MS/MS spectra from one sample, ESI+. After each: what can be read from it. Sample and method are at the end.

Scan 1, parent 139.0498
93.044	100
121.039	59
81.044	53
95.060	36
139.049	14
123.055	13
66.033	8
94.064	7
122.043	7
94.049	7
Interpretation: C6H6N2O2, [M+H]+: Urocanic acid or an isomer (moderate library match). O=C(O)C=Cc1cnc[nH]1. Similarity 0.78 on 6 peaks. It comes off at 0.3 min.
Peaks:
  66.033 = C4H4N+ (C2H3NO2 lost)
  93.044 = C5H5N2+ (CH2O2 lost)
  95.060 = C5H7N2+ (CO2 lost)
  121.039 = C6H5N2O+ (H2O lost)
  139.049 = precursor

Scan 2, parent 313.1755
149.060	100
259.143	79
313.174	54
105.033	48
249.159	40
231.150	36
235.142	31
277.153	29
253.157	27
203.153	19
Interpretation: Ion formula C15H25N2O5+; adduct and structure open. It comes off at 2.7 min.
Peaks:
  105.033 = C7H5O+
  149.060 = C9H9O2+
  203.153 = C13H19N2+
  231.150 = C14H19N2O+ (CH6O4 lost)
  235.142 = C13H19N2O2+ (C2H6O3 lost)
  249.159 = C14H21N2O2+ (CH2O2 + H2O lost)
  253.157 = C13H21N2O3+ (C2H4O2 lost)
  259.143 = C15H19N2O2+ (3 H2O lost)
  277.153 = C15H21N2O3+ (2 H2O lost)
  313.174 = precursor

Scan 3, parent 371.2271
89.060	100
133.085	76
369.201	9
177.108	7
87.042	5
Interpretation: Octaethylene glycol, OCCOCCOCCOCCOCCOCCOCCOCCO; C16H34O9, [M+H]+. No standard was run. Class: Organooxygen compounds. It comes off at 2.9 min.
Peaks:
  87.042 = C4H7O2+
  89.060 = C4H9O2+ (piece *CCOCCO)
  133.085 = C6H13O3+ (piece *CCOCCOCCO)
Structure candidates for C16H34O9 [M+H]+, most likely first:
  Octaethylene glycol, OCCOCCOCCOCCOCCOCCOCCOCCO (0.92)
  none of these (0.08)

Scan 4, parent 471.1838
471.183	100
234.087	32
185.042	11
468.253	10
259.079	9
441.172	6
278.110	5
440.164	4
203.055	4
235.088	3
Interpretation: Likely formula C20H32O11 ([M+Na]+, ion C20H32NaO11+). It comes off at 2.9 min.
Peaks:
  203.055 = C8H11O6+
  441.172 = C19H30NaO10+ (CH2O lost)
  471.183 = precursor
Structure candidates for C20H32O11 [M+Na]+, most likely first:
  COc1cc(OC(CO)COC2OC(CO)C(O)C(O)C2O)c(OC)cc1CCCO (0.19)
  COc1cc(CCCO)cc(OC)c1OC(CO)COC1OC(CO)C(O)C(O)C1O (in silico) (0.11)
  none of these (0.70)

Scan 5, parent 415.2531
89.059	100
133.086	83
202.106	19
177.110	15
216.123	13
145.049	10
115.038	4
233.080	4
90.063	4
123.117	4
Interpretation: Formula C18H38O10, ion [M+H]+. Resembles Nonaethylene glycol (OCCOCCOCCOCCOCCOCCOCCOCCOCCO) but not peak for peak; possibly an isomer. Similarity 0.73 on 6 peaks. It comes off at 3.0 min.
Peaks:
  89.059 = C4H9O2+
  133.086 = C6H13O3+
  177.110 = C8H17O4+

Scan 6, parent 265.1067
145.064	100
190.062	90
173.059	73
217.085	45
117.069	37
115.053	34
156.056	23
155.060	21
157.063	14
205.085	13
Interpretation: Ion formula C14H17O5+; adduct and structure open. It comes off at 3.5 min.
Peaks:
  115.053 = C9H7+
  117.069 = C9H9+
  145.064 = C10H9O+
  157.063 = C11H9O+
  173.059 = C11H9O2+ (C3H8O3 lost)
  205.085 = C12H13O3+ (C2H4O2 lost)
  217.085 = C13H13O3+ (CH4O2 lost)
Structure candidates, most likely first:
  COC(=O)C=CC=Cc1cc(OC)c(O)c(OC)c1 as [M+H]+ (0.06)
  COc1cc(C2OCC3C(O)OCC23)cc(OC)c1O as [M+H-H2O]+ (0.05)
  none of these (0.89)

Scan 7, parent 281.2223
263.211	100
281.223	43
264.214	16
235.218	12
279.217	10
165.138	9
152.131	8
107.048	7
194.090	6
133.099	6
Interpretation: Likely formula C16H28N2O2 ([M+H]+, ion C16H29N2O2+). It comes off at 4.1 min.
Peaks:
  107.048 = C7H7O+
  133.099 = C5H13N2O2+
  165.138 = C10H17N2+
  235.218 = C15H27N2+ (CH2O2 lost)
  263.211 = C16H27N2O+ (H2O lost)

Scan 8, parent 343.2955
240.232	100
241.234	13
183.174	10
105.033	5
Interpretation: C19H38N2O3, [M+H]+: Lauramidopropyl betaine or an isomer (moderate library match). CCCCCCCCCCCC(=O)NCCC[N+](C)(C)CC(=O)[O-] Chain isomers are possible. It comes off at 5.2 min.
Peaks:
  183.174 = C12H23O+
  240.232 = C15H30NO+

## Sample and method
Organism or sample type: Homo sapiens
Mass spectrometer: maXis
Preparation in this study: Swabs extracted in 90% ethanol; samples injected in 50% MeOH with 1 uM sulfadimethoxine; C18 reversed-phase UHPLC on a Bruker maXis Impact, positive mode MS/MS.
Material: rectal swab
Method: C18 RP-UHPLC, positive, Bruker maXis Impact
Treatment: before probiotic supplement
Clinical group: pregnant
Data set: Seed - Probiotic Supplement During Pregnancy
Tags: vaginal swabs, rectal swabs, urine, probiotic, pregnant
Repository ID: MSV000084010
